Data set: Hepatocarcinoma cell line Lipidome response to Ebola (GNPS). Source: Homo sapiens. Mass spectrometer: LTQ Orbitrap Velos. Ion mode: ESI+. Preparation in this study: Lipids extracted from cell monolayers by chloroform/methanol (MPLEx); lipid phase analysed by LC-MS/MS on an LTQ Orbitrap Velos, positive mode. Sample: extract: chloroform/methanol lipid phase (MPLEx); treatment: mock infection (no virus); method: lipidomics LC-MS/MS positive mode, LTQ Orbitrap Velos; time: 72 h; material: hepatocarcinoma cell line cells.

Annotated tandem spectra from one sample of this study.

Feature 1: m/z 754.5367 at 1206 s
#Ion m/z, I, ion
93.0697, 0.07, C7H9+
95.0853, 0.10, C7H11+
97.1010, 0.05, C7H13+
107.0855, 0.07, C8H11+
109.1012, 0.07, C8H13+
121.1012, 0.11, C9H13+
135.1171, 0.09, C10H15+
146.9821, 0.04, 
149.1324, 0.04, C11H17+
184.0736, 0.13, C5H15NO4P+
191.1797, 0.10, C14H23+
257.2266, 0.05, C19H29+
265.2527, 0.09, C18H33O+
318.2792, 0.06, C21H36NO+
325.2741, 0.09, C20H37O3+
327.2898, 0.11, C20H39O3+
339.2896, 0.66, C21H39O3+
393.3003, 0.05, C24H41O4+
570.5233, 0.04, C38H68NO2+
613.5191, 1.00, C40H69O4+
Result: Composition C42H77NO8P+; not identified further. Likely class: Glycerophospholipids.

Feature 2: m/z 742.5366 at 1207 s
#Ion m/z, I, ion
95.0853, 0.09, C7H11+
109.1011, 0.06, C8H13+
121.1012, 0.04, C9H13+
135.1170, 0.04, C10H15+
184.0735, 0.18, C5H15NO4P+
265.2526, 0.08, C18H33O+
306.2796, 0.04, C20H36NO+
339.2893, 0.14, C21H39O3+
601.5192, 1.00, C39H69O4+
Result: Composition C41H77NO8P+; not identified further. Likely class: Glycerophospholipids.

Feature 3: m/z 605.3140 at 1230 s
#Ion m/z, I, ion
159.0806, 0.09, C11H11O+
193.0415, 0.08, 
213.1642, 0.11, C16H21+
215.1434, 0.27, C15H19O+
223.0523, 0.25, C11H12O3P+
241.0629, 0.08, 
243.1747, 0.10, C17H23O+
271.2061, 0.55, C19H27O+
279.1149, 1.00, C15H20O3P+
297.1255, 0.14, 
335.1777, 0.42, C19H28O3P+
343.0866, 0.10, 
361.0970, 0.06, 
417.1595, 0.04, 
493.1908, 0.07, 
549.2536, 0.04, 
605.3167, 0.50, precursor
Result: Putatively Bis (2,4-di-tert-butylphenyl) pentaerythritol diphosphite (C33H50O6P2, [M+H]+): CC(C)(C)c1ccc(OP2OCC3(CO2)COP(Oc2ccc(C(C)(C)C)cc2C(C)(C)C)OC3)c(C(C)(C)C)c1 A positional isomer or stereoisomer could give the same spectrum.

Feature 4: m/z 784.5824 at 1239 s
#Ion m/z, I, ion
146.9819, 0.22, 
184.0735, 1.00, C5H15NO4P+
578.5233, 0.08, 
600.5049, 0.20, 
601.5079, 0.06, 
724.4975, 0.14, 
725.5021, 0.05, 
784.5786, 0.06, precursor
Result: Lipid PC 36:3 (C44H82NO8P, [M+H]+); chains and positions are not fixed.

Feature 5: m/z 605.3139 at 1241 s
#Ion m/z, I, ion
159.0807, 0.10, C11H11O+
193.0417, 0.07, 
213.1641, 0.11, C16H21+
215.1434, 0.27, C15H19O+
223.0523, 0.26, C11H12O3P+
241.0628, 0.08, 
243.1747, 0.10, C17H23O+
271.2060, 0.52, C19H27O+
279.1148, 1.00, C15H20O3P+
297.1255, 0.13, 
335.1777, 0.38, C19H28O3P+
343.0866, 0.08, 
361.0967, 0.07, 
437.1281, 0.04, 
493.1905, 0.07, 
549.2531, 0.04, 
605.3167, 0.47, precursor
Result: [M+H]+, C33H50O6P2, CC(C)(C)c1ccc(OP2OCC3(CO2)COP(Oc2ccc(C(C)(C)C)cc2C(C)(C)C)OC3)c(C(C)(C)C)c1, Bis (2,4-di-tert-butylphenyl) pentaerythritol diphosphite [level 2] Stereochemistry is not determined.

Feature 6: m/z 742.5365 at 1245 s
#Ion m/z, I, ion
93.0698, 0.06, C7H9+
95.0854, 0.11, C7H11+
107.0855, 0.06, C8H11+
109.1013, 0.07, C8H13+
121.1012, 0.07, C9H13+
123.1170, 0.05, C9H15+
135.1170, 0.06, C10H15+
205.1954, 0.10, C15H25+
239.2374, 0.07, C16H31O+
271.2424, 0.07, C20H31+
313.2743, 0.89, C19H37O3+
332.2953, 0.09, C22H38NO+
367.2846, 0.06, C22H39O4+
601.5198, 1.00, C39H69O4+
Result: PE 36:3, C41H76NO8P, [M+H]+; phosphatidylethanolamine by its class-specific fragments. Sum composition; the individual chains are not resolved.

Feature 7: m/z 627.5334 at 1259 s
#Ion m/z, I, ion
91.0540, 0.12, C7H7+
93.0697, 0.38, C7H9+
95.0853, 0.47, C7H11+
97.0646, 0.09, C6H9O+
97.1010, 0.21, C7H13+
107.0855, 0.28, C8H11+
109.1012, 0.27, C8H13+
119.0858, 0.10, C9H11+
121.1012, 0.49, C9H13+
123.1169, 0.12, C9H15+
131.0856, 0.12, C10H11+
135.1170, 0.39, C10H15+
145.1013, 0.09, C11H13+
149.1327, 0.17, C11H17+
159.1172, 0.09, C12H15+
205.1955, 0.16, C15H25+
247.2421, 0.09, C18H31+
265.2526, 0.17, C18H33O+
271.2423, 0.10, C20H31+
339.2895, 1.00, C21H39O3+
393.3001, 0.08, C24H41O4+
627.5341, 0.30, precursor
Result: Ion C41H71O4+, likely [M+H-H2O]+ of C41H72O5; structure open. Likely class: Glycerolipids.

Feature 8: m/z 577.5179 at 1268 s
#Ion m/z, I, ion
93.0696, 0.08, C7H9+
95.0853, 0.54, C7H11+
97.1009, 0.28, C7H13+
107.0854, 0.08, C8H11+
109.1011, 0.36, C8H13+
111.1167, 0.15, C8H15+
121.1011, 0.27, C9H13+
123.1169, 0.25, C9H15+
135.1169, 0.28, C10H15+
137.1325, 0.12, C10H17+
149.1325, 0.13, C11H17+
151.1482, 0.05, C11H19+
153.1275, 0.05, C10H17O+
163.1482, 0.05, C12H19+
165.1635, 0.04, C12H21+
219.2107, 0.07, C16H27+
237.2215, 0.13, C16H29O+
239.2371, 0.07, C16H31O+
247.2424, 0.05, C18H31+
265.2526, 0.13, C18H33O+
267.2684, 0.04, C18H35O+
577.5188, 1.00, precursor
Result: Composition C37H69O4+; not identified further. Likely class: Glycerolipids.

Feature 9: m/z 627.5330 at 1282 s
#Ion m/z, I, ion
91.0539, 0.20, C7H7+
93.0696, 0.12, C7H9+
95.0853, 0.30, C7H11+
97.1009, 0.10, C7H13+
105.0697, 0.18, C8H9+
107.0854, 0.08, C8H11+
109.1011, 0.20, C8H13+
111.1167, 0.07, C8H15+
117.0698, 0.08, C9H9+
119.0855, 0.24, C9H11+
121.1011, 0.10, C9H13+
123.1167, 0.11, C9H15+
131.0855, 0.08, C10H11+
133.1012, 0.18, C10H13+
145.1010, 0.06, C11H13+
147.1169, 0.09, C11H15+
171.1168, 0.06, C13H15+
203.1795, 0.21, C15H23+
267.2682, 0.06, C18H35O+
341.3050, 1.00, C21H41O3+
395.3156, 0.12, C24H43O4+
627.5350, 0.35, precursor
Result: Ion C41H71O4+, likely [M+H-H2O]+ of C41H72O5; structure open. Likely class: Glycerolipids.

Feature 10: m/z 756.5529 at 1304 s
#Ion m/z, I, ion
93.0697, 0.07, C7H9+
95.0853, 0.10, C7H11+
107.0855, 0.06, C8H11+
109.1012, 0.08, C8H13+
121.1012, 0.08, C9H13+
123.1170, 0.05, C9H15+
135.1171, 0.05, C10H15+
184.0737, 0.06, C5H15NO4P+
191.1796, 0.09, C14H23+
257.2268, 0.06, C19H29+
267.2684, 0.05, C18H35O+
318.2797, 0.07, C21H36NO+
327.2898, 0.13, C20H39O3+
341.3055, 0.75, C21H41O3+
395.3156, 0.05, C24H43O4+
615.5354, 1.00, C40H71O4+
Result: Composition C42H79NO8P+; not identified further. Likely class: Glycerophospholipids.

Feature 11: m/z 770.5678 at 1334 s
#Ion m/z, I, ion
93.0698, 0.09, C7H9+
95.0854, 0.13, C7H11+
97.1010, 0.06, C7H13+
107.0856, 0.07, C8H11+
109.1012, 0.10, C8H13+
121.1013, 0.10, C9H13+
123.1170, 0.07, C9H15+
135.1171, 0.07, C10H15+
184.0737, 0.10, C5H15NO4P+
205.1954, 0.12, C15H25+
267.2686, 0.07, C18H35O+
271.2424, 0.08, C20H31+
332.2954, 0.10, C22H38NO+
341.3056, 1.00, C21H41O3+
342.3090, 0.38, 
363.2904, 0.04, C23H39O3+
395.3159, 0.06, C24H43O4+
629.5513, 0.74, C41H73O4+
630.5549, 0.78, 
Result: Composition C43H81NO8P+; not identified further. Likely class: Glycerophospholipids.

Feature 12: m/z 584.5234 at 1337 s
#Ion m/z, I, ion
97.0353, 0.08, 
97.1013, 0.05, C7H13+
97.1042, 0.05, 
100.0450, 0.07, 
109.1014, 0.07, C8H13+
251.9018, 0.05, 
263.2516, 0.06, 
285.2429, 0.18, C17H33O3+
311.2587, 0.84, C19H35O3+
313.2743, 1.00, C19H37O3+
322.1946, 0.06, 
339.2912, 0.17, 
373.7520, 0.05, 
549.4888, 0.53, C35H65O4+
551.5358, 0.06, 
Result: [M+NH4]+ of DG 16:0_16:1, C35H66O5 (rule-based lipid annotation).

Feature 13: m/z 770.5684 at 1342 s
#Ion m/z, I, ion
93.0697, 0.06, C7H9+
95.0853, 0.11, C7H11+
97.1010, 0.04, C7H13+
107.0854, 0.06, C8H11+
109.1012, 0.07, C8H13+
121.1011, 0.07, C9H13+
123.1170, 0.05, C9H15+
135.1170, 0.06, C10H15+
205.1953, 0.10, C15H25+
267.2684, 0.05, C18H35O+
271.2421, 0.07, C20H31+
332.2950, 0.09, C22H38NO+
341.3052, 0.93, C21H41O3+
395.3154, 0.07, C24H43O4+
629.5507, 1.00, C41H73O4+
Result: Level 3: PE 38:3 | C43H80NO8P | [M+H]+. Sum composition; the individual chains are not resolved.

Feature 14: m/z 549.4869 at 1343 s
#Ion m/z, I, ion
93.0697, 0.04, C7H9+
95.0853, 0.34, C7H11+
97.1010, 0.16, C7H13+
107.0855, 0.05, C8H11+
109.1011, 0.23, C8H13+
111.0804, 0.04, C7H11O+
111.1168, 0.07, C8H15+
121.1012, 0.20, C9H13+
123.1169, 0.18, C9H15+
125.1328, 0.02, C9H17+
135.1170, 0.19, C10H15+
137.1327, 0.10, C10H17+
139.1121, 0.02, C9H15O+
149.1326, 0.09, C11H17+
151.1483, 0.03, C11H19+
163.1483, 0.02, C12H19+
211.2061, 0.03, C14H27O+
219.2109, 0.09, C16H27+
237.2215, 0.13, C16H29O+
239.2372, 0.11, C16H31O+
313.2742, 0.06, C19H37O3+
549.4879, 1.00, precursor
Result: Ion C35H65O4+, likely [M+H-H2O]+ of C35H66O5; structure open. Likely class: Glycerolipids.

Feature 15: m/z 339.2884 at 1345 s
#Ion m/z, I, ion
93.0697, 0.04, C7H9+
95.0854, 0.17, C7H11+
97.0646, 0.03, C6H9O+
97.1010, 0.14, C7H13+
107.0855, 0.06, C8H11+
109.1012, 0.13, C8H13+
111.0805, 0.03, C7H11O+
111.1168, 0.06, C8H15+
121.1013, 0.16, C9H13+
123.1170, 0.05, C9H15+
125.0963, 0.03, C8H13O+
135.1171, 0.15, C10H15+
137.1326, 0.02, C10H17+
139.1120, 0.04, C9H15O+
149.1326, 0.09, C11H17+
151.1486, 0.02, C11H19+
153.1276, 0.02, C10H17O+
163.1483, 0.04, C12H19+
177.1639, 0.02, C13H21+
247.2424, 0.06, C18H31+
265.2526, 0.07, C18H33O+
339.2896, 1.00, precursor
Result: Composition C21H39O3+; not identified further.

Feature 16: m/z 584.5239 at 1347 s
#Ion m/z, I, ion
96.8565, 0.13, 
111.9859, 0.12, 
116.0098, 0.13, 
129.8643, 0.13, 
184.0688, 0.16, 
254.3183, 0.12, 
264.2692, 0.16, C18H34N+
284.0438, 0.12, 
311.2578, 0.38, C19H35O3+
313.2746, 1.00, C19H37O3+
325.0279, 0.10, 
397.7227, 0.12, 
453.0478, 0.12, 
566.5529, 0.31, 
Result: Ion C35H70NO5+, likely [M+NH4]+ of C35H66O5; structure open. Likely class: Glycerolipids.

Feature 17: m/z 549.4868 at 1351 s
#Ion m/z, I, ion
93.0697, 0.06, C7H9+
95.0853, 0.34, C7H11+
97.1010, 0.17, C7H13+
107.0855, 0.06, C8H11+
109.1012, 0.22, C8H13+
111.0804, 0.10, C7H11O+
111.1168, 0.06, C8H15+
121.1012, 0.30, C9H13+
123.1169, 0.19, C9H15+
125.1326, 0.03, C9H17+
135.1170, 0.27, C10H15+
137.1326, 0.12, C10H17+
139.1119, 0.03, C9H15O+
149.1326, 0.11, C11H17+
151.1484, 0.03, C11H19+
163.1481, 0.04, C12H19+
219.2110, 0.19, C16H27+
237.2218, 0.11, C16H29O+
239.2372, 0.13, C16H31O+
264.2688, 0.04, 
313.2741, 0.30, C19H37O3+
549.4879, 1.00, precursor
Result: Composition C35H65O4+; not identified further. Likely class: Glycerolipids.

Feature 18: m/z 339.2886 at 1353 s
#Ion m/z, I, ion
93.0697, 0.04, C7H9+
95.0853, 0.18, C7H11+
97.0647, 0.03, C6H9O+
97.1010, 0.13, C7H13+
107.0855, 0.06, C8H11+
109.1011, 0.12, C8H13+
111.0804, 0.03, C7H11O+
111.1168, 0.06, C8H15+
121.1012, 0.15, C9H13+
123.1169, 0.05, C9H15+
125.0962, 0.03, C8H13O+
135.1170, 0.13, C10H15+
137.1328, 0.02, C10H17+
139.1119, 0.03, C9H15O+
149.1325, 0.08, C11H17+
151.1482, 0.02, C11H19+
153.1275, 0.02, C10H17O+
163.1483, 0.04, C12H19+
165.1641, 0.02, C12H21+
247.2424, 0.05, C18H31+
265.2528, 0.06, C18H33O+
339.2896, 1.00, precursor
Result: Composition C21H39O3+; not identified further.

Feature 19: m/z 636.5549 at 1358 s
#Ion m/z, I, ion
95.0855, 0.15, C7H11+
109.1012, 0.16, C8H13+
121.1003, 0.12, C9H13+
135.1168, 0.12, C10H15+
190.0473, 0.07, 
247.9551, 0.07, 
281.2481, 0.10, C18H33O2+
283.2634, 0.90, C18H35O2+
285.3372, 0.06, 
309.2788, 0.97, C20H37O2+
311.2591, 0.42, C19H35O3+
311.2940, 0.09, C20H39O2+
337.2747, 0.91, C21H37O3+
339.2894, 1.00, C21H39O3+
365.3046, 0.39, C23H41O3+
413.3071, 0.10, 
413.8170, 0.09, 
416.0121, 0.07, 
486.9319, 0.07, 
535.2732, 0.08, 
560.3899, 0.06, 
601.5193, 0.60, C39H69O4+
Result: Level 3: DG 36:3 | C39H70O5 | [M+NH4]+. Sum composition; the individual chains are not resolved.

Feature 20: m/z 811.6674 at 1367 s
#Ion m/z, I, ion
184.0741, 1.00, C5H15NO4P+
751.6367, 0.17, C46H88O5P+
752.6483, 0.05, 
793.7199, 0.18, 
Result: [M+H]+ of SM 42:3;O2, C47H91N2O6P (rule-based lipid annotation).

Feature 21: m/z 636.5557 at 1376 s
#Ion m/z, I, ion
95.0851, 0.17, C7H11+
109.1004, 0.11, C8H13+
121.1011, 0.13, C9H13+
128.1480, 0.06, 
135.1161, 0.11, C10H15+
149.1341, 0.07, 
151.1494, 0.07, 
164.1888, 0.06, 
283.2641, 0.11, C18H35O2+
289.2520, 0.13, C20H33O+
309.2803, 0.15, 
313.2734, 1.00, C19H37O3+
315.2133, 0.06, 
329.1096, 0.06, 
337.2727, 0.08, C21H37O3+
339.2891, 0.25, C21H39O3+
341.9593, 0.06, 
363.2892, 0.55, C23H39O3+
392.7254, 0.07, 
414.7578, 0.06, 
576.7139, 0.06, 
601.5174, 0.20, C39H69O4+
Result: Level 3: DG 16:0_20:3 | C39H70O5 | [M+NH4]+. Double-bond positions are not determined.

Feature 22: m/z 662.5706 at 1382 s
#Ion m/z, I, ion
93.0694, 0.09, C7H9+
95.0851, 0.22, C7H11+
97.1012, 0.11, C7H13+
107.0854, 0.13, C8H11+
109.1010, 0.15, C8H13+
121.1010, 0.24, C9H13+
123.1168, 0.09, C9H15+
135.1167, 0.19, C10H15+
149.1324, 0.10, C11H17+
173.1327, 0.06, C13H17+
177.1629, 0.06, C13H21+
187.1482, 0.07, C14H19+
191.1791, 0.07, C14H23+
271.2435, 0.15, 
289.2529, 0.17, C20H33O+
309.2782, 0.23, C20H37O2+
311.2596, 0.27, C22H33N+•
337.2791, 0.07, 
339.2896, 1.00, C21H39O3+
363.2897, 0.71, C23H39O3+
391.3203, 0.12, C25H43O3+
627.5306, 0.20, 
Result: Composition C41H76NO5+; not identified further. Likely class: Glycerolipids.

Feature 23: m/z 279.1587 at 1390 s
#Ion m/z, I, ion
137.0956, 0.05, C9H13O+
149.0235, 1.00, C8H5O3+
279.1576, 0.22, precursor
Result: Ion C16H23O4+, likely [M+H]+ of C16H22O4; structure open. Likely class: Benzene and substituted derivatives.
Possible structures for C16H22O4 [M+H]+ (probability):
  Dibutyl phthalate, CCCCOC(=O)c1ccccc1C(=O)OCCCC 0.46
  Diisobutyl phthalate, CC(C)COC(=O)c1ccccc1C(=O)OCC(C)C 0.08
  MEHP, CCCCC(CC)COC(=O)c1ccccc1C(=O)O 0.06
  Octyl hydrogen phthalate, CCCCCCCCOC(=O)c1ccccc1C(=O)O 0.05
  something else 0.35

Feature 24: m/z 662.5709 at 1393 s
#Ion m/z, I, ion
93.0695, 0.10, C7H9+
95.0854, 0.24, C7H11+
97.1009, 0.08, C7H13+
107.0854, 0.12, C8H11+
109.1012, 0.11, C8H13+
121.1011, 0.20, C9H13+
123.1166, 0.05, C9H15+
131.0856, 0.06, C10H11+
133.1012, 0.07, C10H13+
135.1173, 0.17, C10H15+
149.1326, 0.10, C11H17+
159.1171, 0.07, C12H15+
187.1488, 0.05, C14H19+
205.1951, 0.08, C15H25+
271.2425, 0.15, C20H31+
289.2548, 0.11, 
311.2587, 0.07, C19H35O3+
313.2743, 0.23, C19H37O3+
339.2893, 1.00, C21H39O3+
363.2911, 0.18, C26H37N+•
391.3203, 0.08, C25H43O3+
627.5311, 0.05, 
Result: Level 3: DG 38:4 | C41H72O5 | [M+NH4]+. Only the total of carbons and double bonds is known.

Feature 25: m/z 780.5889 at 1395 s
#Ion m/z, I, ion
91.0541, 0.10, C7H7+
93.0698, 0.07, C7H9+
95.0854, 0.09, C7H11+
107.0856, 0.07, C8H11+
109.1012, 0.05, C8H13+
117.0699, 0.05, C9H9+
119.0856, 0.14, C9H11+
121.1013, 0.08, C9H13+
129.0548, 0.11, C6H9O3+
131.0858, 0.07, C10H11+
133.1014, 0.11, C10H13+
135.1171, 0.04, C10H15+
145.1014, 0.05, C11H13+
147.1172, 0.06, C11H15+
157.1014, 0.05, C12H13+
171.1171, 0.05, C13H15+
175.1483, 0.04, C13H19+
203.1798, 0.20, C15H23+
269.2267, 0.08, C20H29+
322.3472, 0.26, C22H44N+
361.2741, 1.00, C23H37O3+
420.3246, 0.44, 
Result: Composition C45H83NO7P+; not identified further. Likely class: Glycerophospholipids.
